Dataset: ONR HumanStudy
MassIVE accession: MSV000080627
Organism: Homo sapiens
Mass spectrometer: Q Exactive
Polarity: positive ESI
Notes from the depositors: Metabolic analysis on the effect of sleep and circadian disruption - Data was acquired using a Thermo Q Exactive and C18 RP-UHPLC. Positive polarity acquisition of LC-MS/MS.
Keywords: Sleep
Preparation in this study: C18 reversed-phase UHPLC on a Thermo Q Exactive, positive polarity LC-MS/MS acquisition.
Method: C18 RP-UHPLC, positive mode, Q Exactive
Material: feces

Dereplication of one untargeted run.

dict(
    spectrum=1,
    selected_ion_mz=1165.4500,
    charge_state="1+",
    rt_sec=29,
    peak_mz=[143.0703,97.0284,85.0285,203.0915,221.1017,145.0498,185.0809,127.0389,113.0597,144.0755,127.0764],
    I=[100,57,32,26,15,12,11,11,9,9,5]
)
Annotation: Unassigned.

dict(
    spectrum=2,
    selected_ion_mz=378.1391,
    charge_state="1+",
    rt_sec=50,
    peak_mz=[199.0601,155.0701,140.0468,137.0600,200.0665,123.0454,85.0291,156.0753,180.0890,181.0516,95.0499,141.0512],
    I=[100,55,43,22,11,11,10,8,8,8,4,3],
    assignment=["C9H11O5+ loss of C6H13NO5","C8H11O3+","","C8H9O2+","","","C4H5O2+","","","","",""]
)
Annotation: Glucosyringic acid, COc1cc(C(=O)O)cc(OC)c1OC1OC(CO)C(O)C(O)C1O or a close isomer (C15H20O10, [M+NH4]+). Likely class: Tannins. Confidence 0.94.
Ranked candidates for C15H20O10 [M+NH4]+: 0.40 Glucosyringic acid, COc1cc(C(=O)O)cc(OC)c1OC1OC(CO)C(O)C(O)C1O; 0.12 Benzoic acid + 1O, 2MeO, O-Hex, COc1cc(C(=O)OC2OC(CO)C(O)C(O)C2O)cc(OC)c1O; 0.48 not listed

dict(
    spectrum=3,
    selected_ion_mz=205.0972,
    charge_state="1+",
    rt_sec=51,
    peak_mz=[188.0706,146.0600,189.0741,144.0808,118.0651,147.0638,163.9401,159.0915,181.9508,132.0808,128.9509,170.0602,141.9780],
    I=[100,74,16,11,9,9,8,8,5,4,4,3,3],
    assignment=["C11H10NO2+ loss of NH3","C9H8NO+ loss of C2H5NO","","C10H10N+ loss of CH3NO2","C8H8N+ loss of C3H5NO2","","","C10H11N2+ loss of CH2O2","","C9H10N+ loss of C2H3NO2","","C11H8NO+ loss of H2O + NH3",""]
)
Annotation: [M+H]+ of Tryptophan (C11H12N2O2); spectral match. NC(Cc1c[nH]c2ccccc12)C(=O)O The spectrum does not separate it from O=C(O)CNCc1c[nH]c2ccccc12.

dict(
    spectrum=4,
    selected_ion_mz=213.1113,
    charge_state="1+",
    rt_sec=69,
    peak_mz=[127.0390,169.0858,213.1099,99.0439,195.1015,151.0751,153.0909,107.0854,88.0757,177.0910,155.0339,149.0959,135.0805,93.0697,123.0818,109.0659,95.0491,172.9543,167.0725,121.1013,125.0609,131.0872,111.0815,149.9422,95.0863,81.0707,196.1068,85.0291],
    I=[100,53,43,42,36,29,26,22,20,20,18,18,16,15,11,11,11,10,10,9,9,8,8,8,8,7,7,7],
    assignment=["C6H7O3+ loss of C5H10O","C9H13O3+ loss of C2H4O","precursor","C5H7O2+ loss of C6H10O2","C11H15O3+ loss of H2O","C9H11O2+ loss of C2H6O2","C9H13O2+ loss of C2H4O2","C8H11+ loss of C3H6O4","","C11H13O2+ loss of 2 H2O","C7H7O4+ loss of C4H10","","C9H11O+ loss of C2H6O3","C7H9+ loss of C4H8O4","","C7H9O+ loss of C4H8O3","C6H7O+ loss of C5H10O3","","","","C7H9O2+ loss of C4H8O2","","C7H11O+ loss of C4H6O3","","C7H11+ loss of C4H6O4","C6H9+ loss of C5H8O4","","C4H5O2+ loss of C7H12O2"]
)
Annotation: Composition C11H17O4+; not identified further. Confidence 0.98.

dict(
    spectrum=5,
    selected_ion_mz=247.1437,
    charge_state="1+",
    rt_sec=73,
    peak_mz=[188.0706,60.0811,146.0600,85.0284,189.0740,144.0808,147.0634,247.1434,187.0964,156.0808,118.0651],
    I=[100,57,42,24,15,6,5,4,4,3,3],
    assignment=["C11H10NO2+ loss of C3H9N","C3H10N+ protonated trimethylamine","C9H8NO+ loss of C5H11NO","","","C10H10N+ loss of C4H9NO2","","precursor","","","C8H8N+ (*c1c[nH]c2ccccc12)"]
)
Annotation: Level 2: Hypaphorine | C14H18N2O2 | [M+H]+ | [O-]C(=O)C(Cc1c[nH]c2ccccc12)[N+](C)(C)C

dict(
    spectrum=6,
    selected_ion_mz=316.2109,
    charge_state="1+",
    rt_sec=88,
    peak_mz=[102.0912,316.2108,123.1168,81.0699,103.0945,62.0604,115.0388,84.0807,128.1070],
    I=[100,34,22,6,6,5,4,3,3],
    assignment=["C5H12NO+","precursor","C9H15+ loss of C7H15NO5","C6H9+","","C2H8NO+","","",""]
)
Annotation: Likely formula C16H29NO5 ([M+H]+, ion C16H30NO5+). Confidence 0.92.
Ranked candidates for C16H29NO5 [M+H]+: 0.11 COC(=O)CCC(=O)OCCN1C(C)(C)CC(O)CC1(C)C; 0.03 CC1(C)CC(OC(=O)CCCC(=O)O)CC(C)(C)N1CCO (in silico); 0.03 COC(=O)CCC(=O)OC1CC(C)(C)N(CCO)C(C)(C)C1 (in silico); 0.83 not listed

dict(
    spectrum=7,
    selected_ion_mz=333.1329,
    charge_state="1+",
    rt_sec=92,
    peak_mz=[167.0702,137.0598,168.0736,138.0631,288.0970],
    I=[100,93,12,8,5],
    assignment=["C9H11O3+ loss of C9H10O3","C8H9O2+ loss of C10H12O4","","",""]
)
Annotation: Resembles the [M+H]+ spectrum of Epiafzelechin Trimethyl Ether (COc1ccc(C2Oc3cc(OC)cc(OC)c3CC2O)cc1, m/z 317.1384); the precursor differs by +O. (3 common, 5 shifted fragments) Formula C18H20O6, [M+H]+. The link is tentative.

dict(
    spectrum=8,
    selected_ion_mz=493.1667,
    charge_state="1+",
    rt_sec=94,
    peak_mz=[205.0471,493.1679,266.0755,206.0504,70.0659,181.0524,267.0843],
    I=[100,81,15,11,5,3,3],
    assignment=["C9H10NaO4+","precursor","","","","",""]
)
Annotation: Likely formula C22H30O11 ([M+Na]+, ion C22H30NaO11+). Confidence 0.95.
Ranked candidates for C22H30O11 [M+Na]+: 0.18 COc1cc(C(O)C(CO)Oc2c(OC)cc(C(O)C(O)CO)cc2OC)cc(OC)c1O (in silico); 0.82 not listed

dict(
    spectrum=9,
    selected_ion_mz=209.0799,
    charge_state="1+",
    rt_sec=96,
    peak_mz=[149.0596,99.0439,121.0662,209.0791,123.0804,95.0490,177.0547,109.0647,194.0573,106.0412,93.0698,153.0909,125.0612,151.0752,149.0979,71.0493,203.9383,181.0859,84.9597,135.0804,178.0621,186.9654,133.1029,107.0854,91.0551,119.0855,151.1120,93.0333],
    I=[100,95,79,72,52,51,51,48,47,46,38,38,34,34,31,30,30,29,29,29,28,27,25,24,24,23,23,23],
    assignment=["C9H9O2+ loss of C2H4O2","C5H7O2+ loss of C6H6O2","","precursor","","C6H7O+ loss of C5H6O3","C10H9O3+ loss of CH4O","C7H9O+ loss of C4H4O3","","","C7H9+ loss of C4H4O4","C9H13O2+ loss of C2O2","","C9H11O2+ loss of C2H2O2","","C4H7O+ loss of C7H6O3","","C10H13O3+ loss of CO","","C9H11O+ loss of C2H2O3","","","","C8H11+ loss of C3H2O4","C7H7+ loss of C4H6O4","C9H11+ loss of C2H2O4","","C6H5O+ loss of C5H8O3"]
)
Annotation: Composition C11H13O4+; not identified further. Confidence 1.00.

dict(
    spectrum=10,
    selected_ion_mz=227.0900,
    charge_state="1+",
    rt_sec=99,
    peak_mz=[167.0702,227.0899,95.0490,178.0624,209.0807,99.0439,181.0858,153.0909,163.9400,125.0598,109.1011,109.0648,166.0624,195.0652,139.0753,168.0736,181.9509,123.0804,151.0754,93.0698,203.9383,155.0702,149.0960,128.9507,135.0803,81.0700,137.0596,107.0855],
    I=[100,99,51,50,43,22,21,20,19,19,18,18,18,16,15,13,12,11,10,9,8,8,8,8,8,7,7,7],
    assignment=["C9H11O3+ loss of C2H4O2","precursor","C6H7O+ loss of C5H8O4","","C11H13O4+ loss of H2O","C5H7O2+ loss of C6H8O3","C10H13O3+ loss of CH2O2","C9H13O2+ loss of C2H2O3","","C7H9O2+ loss of C4H6O3","C8H13+ loss of C3H2O5","C7H9O+ loss of C4H6O4","","C10H11O4+ loss of CH4O","C8H11O2+ loss of C3H4O3","","","","C9H11O2+ loss of C2H4O3","C7H9+ loss of C4H6O5","","C8H11O3+ loss of C3H4O2","","","C9H11O+ loss of C2H4O4","C6H9+ loss of C5H6O5","C8H9O2+ loss of C3H6O3","C8H11+ loss of C3H4O5"]
)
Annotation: Likely formula C11H14O5 ([M+H]+, ion C11H15O5+). Confidence 0.82.

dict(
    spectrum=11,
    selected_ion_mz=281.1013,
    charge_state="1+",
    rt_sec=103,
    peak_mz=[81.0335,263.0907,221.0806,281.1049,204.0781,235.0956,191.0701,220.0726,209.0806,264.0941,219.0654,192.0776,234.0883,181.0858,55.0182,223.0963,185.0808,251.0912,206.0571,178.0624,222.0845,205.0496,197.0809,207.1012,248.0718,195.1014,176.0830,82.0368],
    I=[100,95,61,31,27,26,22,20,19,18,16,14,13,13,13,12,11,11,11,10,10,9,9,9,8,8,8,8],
    assignment=["C5H5O+","C14H15O5+ loss of H2O","C12H13O4+ loss of C2H4O2","precursor","","C13H15O4+ loss of CH2O2","C11H11O3+ loss of C3H6O3","","C11H13O4+ loss of C3H4O2","","C12H11O4+ loss of C2H6O2","","","C10H13O3+ loss of C4H4O3","C3H3O+","C12H15O4+ loss of C2H2O2","C9H13O4+ loss of C5H4O2","C13H15O5+ loss of CH2O","","","","C11H9O4+ loss of C3H8O2","C10H13O4+ loss of C4H4O2","C12H15O3+ loss of C2H2O3","","C11H15O3+ loss of C3H2O3","",""]
)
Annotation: Composition C14H17O6+; not identified further. Confidence 0.99.

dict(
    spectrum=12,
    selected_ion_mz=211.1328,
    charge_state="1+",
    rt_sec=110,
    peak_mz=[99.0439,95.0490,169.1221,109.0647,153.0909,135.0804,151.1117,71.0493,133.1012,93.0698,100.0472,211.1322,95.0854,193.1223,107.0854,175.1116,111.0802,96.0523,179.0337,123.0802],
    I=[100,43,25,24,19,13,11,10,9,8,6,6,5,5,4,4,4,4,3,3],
    assignment=["C5H7O2+ loss of C7H12O","C6H7O+ loss of C6H12O2","C10H17O2+ loss of C2H2O","C7H9O+ loss of C5H10O2","C9H13O2+ loss of C3H6O","C9H11O+ loss of C3H8O2","C10H15O+ loss of C2H4O2","C4H7O+ loss of C8H12O2","C10H13+ loss of C2H6O3","C7H9+ loss of C5H10O3","","precursor","C7H11+ loss of C5H8O3","C12H17O2+ loss of H2O","C8H11+ loss of C4H8O3","C12H15O+ loss of 2 H2O","","","",""]
)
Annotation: Composition C12H19O3+; not identified further. Confidence 1.00.

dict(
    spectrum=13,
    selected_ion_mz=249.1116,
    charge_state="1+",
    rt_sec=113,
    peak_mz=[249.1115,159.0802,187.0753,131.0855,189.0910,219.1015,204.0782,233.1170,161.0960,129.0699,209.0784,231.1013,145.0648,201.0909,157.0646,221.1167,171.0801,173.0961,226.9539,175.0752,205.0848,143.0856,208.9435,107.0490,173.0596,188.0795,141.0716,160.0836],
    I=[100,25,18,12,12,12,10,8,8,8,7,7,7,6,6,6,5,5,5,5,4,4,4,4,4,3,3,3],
    assignment=["precursor","C11H11O+ loss of C3H6O3","C12H11O2+ loss of C2H6O2","C10H11+ loss of C4H6O4","C12H13O2+ loss of C2H4O2","C13H15O3+ loss of CH2O","","","C11H13O+ loss of C3H4O3","C10H9+ loss of C4H8O4","","C14H15O3+ loss of H2O","C10H9O+ loss of C4H8O3","C13H13O2+ loss of CH4O2","C11H9O+ loss of C3H8O3","C13H17O3+ loss of CO","C12H11O+ loss of C2H6O3","C12H13O+ loss of C2H4O3","","C11H11O2+ loss of C3H6O2","C12H13O3+ loss of C2H4O","C11H11+ loss of C3H6O4","","C7H7O+ loss of C7H10O3","C11H9O2+ loss of C3H8O2","","",""]
)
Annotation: Composition C14H17O4+; not identified further. Confidence 1.00.

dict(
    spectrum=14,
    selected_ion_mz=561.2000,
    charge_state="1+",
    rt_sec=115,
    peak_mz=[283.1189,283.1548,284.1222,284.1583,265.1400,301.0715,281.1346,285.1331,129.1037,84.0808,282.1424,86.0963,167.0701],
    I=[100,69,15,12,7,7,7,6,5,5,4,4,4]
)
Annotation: No annotation.

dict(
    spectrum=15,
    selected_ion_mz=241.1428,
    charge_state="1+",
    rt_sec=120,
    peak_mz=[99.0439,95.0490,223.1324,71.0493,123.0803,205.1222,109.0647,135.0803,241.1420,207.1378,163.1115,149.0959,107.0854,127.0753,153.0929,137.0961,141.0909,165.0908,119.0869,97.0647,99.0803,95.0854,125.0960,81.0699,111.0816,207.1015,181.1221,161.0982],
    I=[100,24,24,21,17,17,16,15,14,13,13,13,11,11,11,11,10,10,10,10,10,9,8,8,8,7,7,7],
    assignment=["C5H7O2+ loss of C8H14O2","C6H7O+ loss of C7H14O3","C13H19O3+ loss of H2O","C4H7O+ loss of C9H14O3","","C13H17O2+ loss of 2 H2O","C7H9O+ loss of C6H12O3","C9H11O+ loss of C4H10O3","precursor","","C11H15O+ loss of C2H6O3","","C8H11+ loss of C5H10O4","C7H11O2+ loss of C6H10O2","","C9H13O+ loss of C4H8O3","C8H13O2+ loss of C5H8O2","C10H13O2+ loss of C3H8O2","","C6H9O+ loss of C7H12O3","C6H11O+ loss of C7H10O3","C7H11+ loss of C6H10O4","","C6H9+ loss of C7H12O4","C7H11O+ loss of C6H10O3","C12H15O3+ loss of CH6O","C11H17O2+ loss of C2H4O2",""]
)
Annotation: Likely formula C13H20O4 ([M+H]+, ion C13H21O4+). Confidence 0.82.

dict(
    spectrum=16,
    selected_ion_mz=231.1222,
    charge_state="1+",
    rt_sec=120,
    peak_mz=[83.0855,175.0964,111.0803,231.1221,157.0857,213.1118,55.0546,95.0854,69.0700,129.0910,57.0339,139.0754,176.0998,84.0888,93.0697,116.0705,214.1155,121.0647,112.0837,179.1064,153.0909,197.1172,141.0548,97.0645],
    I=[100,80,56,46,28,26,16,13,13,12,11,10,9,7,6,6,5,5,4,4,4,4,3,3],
    assignment=["C6H11+ loss of C5H8O5","C8H15O4+ loss of C3H4O","C7H11O+ loss of C4H8O4","precursor","C8H13O3+ loss of C3H6O2","C11H17O4+ loss of H2O","C4H7+ loss of C7H12O5","C7H11+ loss of C4H8O5","C5H9+ loss of C6H10O5","C7H13O2+ loss of C4H6O3","","C8H11O2+ loss of C3H8O3","","","C7H9+ loss of C4H10O5","","","C8H9O+ loss of C3H10O4","","","","","","C6H9O+ loss of C5H10O4"]
)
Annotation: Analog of Suberyl glycine (O=C(O)CCCCCCC(=O)NCC(=O)O); mass difference -0.9952, +CH -N. 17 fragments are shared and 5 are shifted. Formula C11H18O5, [M+H]+. The formula is firmer than the structure.

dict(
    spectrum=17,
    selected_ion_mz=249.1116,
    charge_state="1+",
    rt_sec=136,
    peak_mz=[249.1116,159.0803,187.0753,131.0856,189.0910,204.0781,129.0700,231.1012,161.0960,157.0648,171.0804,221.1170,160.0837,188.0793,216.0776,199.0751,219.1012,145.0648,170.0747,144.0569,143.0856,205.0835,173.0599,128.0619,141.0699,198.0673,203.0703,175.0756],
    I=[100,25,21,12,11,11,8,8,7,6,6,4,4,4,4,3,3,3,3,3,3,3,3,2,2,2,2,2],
    assignment=["precursor","C11H11O+ loss of C3H6O3","C12H11O2+ loss of C2H6O2","C10H11+ loss of C4H6O4","C12H13O2+ loss of C2H4O2","","C10H9+ loss of C4H8O4","C14H15O3+ loss of H2O","C11H13O+ loss of C3H4O3","C11H9O+ loss of C3H8O3","C12H11O+ loss of C2H6O3","C13H17O3+ loss of CO","","","","C13H11O2+ loss of CH6O2","C13H15O3+ loss of CH2O","C10H9O+ loss of C4H8O3","","","C11H11+ loss of C3H6O4","","C11H9O2+ loss of C3H8O2","","C11H9+ loss of C3H8O4","","C12H11O3+ loss of C2H6O","C11H11O2+ loss of C3H6O2"]
)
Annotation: Composition C14H17O4+; not identified further. Confidence 1.00.

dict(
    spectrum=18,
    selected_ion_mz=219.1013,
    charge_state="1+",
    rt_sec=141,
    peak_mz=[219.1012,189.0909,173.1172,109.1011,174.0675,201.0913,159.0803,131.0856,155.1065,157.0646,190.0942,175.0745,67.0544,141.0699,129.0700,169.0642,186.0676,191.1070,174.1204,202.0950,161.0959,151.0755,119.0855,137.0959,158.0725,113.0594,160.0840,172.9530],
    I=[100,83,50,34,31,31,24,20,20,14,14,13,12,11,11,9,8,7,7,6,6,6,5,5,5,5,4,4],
    assignment=["precursor","C12H13O2+ loss of CH2O","","","","C13H13O2+ loss of H2O","C11H11O+ loss of C2H4O2","C10H11+ loss of C3H4O3","","C11H9O+ loss of C2H6O2","","C11H11O2+ loss of C2H4O","C5H7+ loss of C8H8O3","C11H9+ loss of C2H6O3","C10H9+ loss of C3H6O3","C12H9O+ loss of CH6O2","","C12H15O2+ loss of CO","","","C11H13O+ loss of C2H2O2","C9H11O2+ loss of C4H4O","C9H11+ loss of C4H4O3","C9H13O+ loss of C4H2O2","","C6H9O2+ loss of C7H6O","",""]
)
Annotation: Composition C13H15O3+; not identified further. Confidence 1.00.

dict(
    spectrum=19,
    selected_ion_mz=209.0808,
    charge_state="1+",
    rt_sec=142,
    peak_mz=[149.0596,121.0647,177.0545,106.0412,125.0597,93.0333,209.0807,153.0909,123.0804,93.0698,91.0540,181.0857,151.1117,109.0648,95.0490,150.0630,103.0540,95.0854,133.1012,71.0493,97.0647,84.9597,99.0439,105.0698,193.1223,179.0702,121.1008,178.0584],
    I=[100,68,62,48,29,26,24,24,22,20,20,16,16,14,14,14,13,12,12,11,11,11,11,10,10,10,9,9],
    assignment=["C9H9O2+ loss of C2H4O2","C8H9O+ loss of C3H4O3","C10H9O3+ loss of CH4O","","C7H9O2+ loss of C4H4O2","C6H5O+ loss of C5H8O3","precursor","C9H13O2+ loss of C2O2","","C7H9+ loss of C4H4O4","C7H7+ loss of C4H6O4","C10H13O3+ loss of CO","","C7H9O+ loss of C4H4O3","C6H7O+ loss of C5H6O3","","C8H7+ loss of C3H6O4","C7H11+ loss of C4H2O4","","C4H7O+ loss of C7H6O3","C6H9O+ loss of C5H4O3","","C5H7O2+ loss of C6H6O2","C8H9+ loss of C3H4O4","","C10H11O3+ loss of CH2O","",""]
)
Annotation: Composition C11H13O4+; not identified further. Confidence 1.00.

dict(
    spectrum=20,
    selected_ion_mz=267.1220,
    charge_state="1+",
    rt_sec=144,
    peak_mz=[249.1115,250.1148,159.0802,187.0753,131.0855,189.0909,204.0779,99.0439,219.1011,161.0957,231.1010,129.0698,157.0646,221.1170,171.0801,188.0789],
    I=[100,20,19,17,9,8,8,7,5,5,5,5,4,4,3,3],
    assignment=["C14H17O4+ loss of H2O","","C11H11O+ loss of C3H8O4","C12H11O2+ loss of C2H8O3","C10H11+ loss of C4H8O5","C12H13O2+ loss of C2H6O3","","C5H7O2+ loss of C9H12O3","C13H15O3+ loss of CH4O2","C11H13O+ loss of C3H6O4","C14H15O3+ loss of 2 H2O","C10H9+ loss of C4H10O5","C11H9O+ loss of C3H10O4","","",""]
)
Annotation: Likely formula C14H18O5 ([M+H]+, ion C14H19O5+). Confidence 0.95.
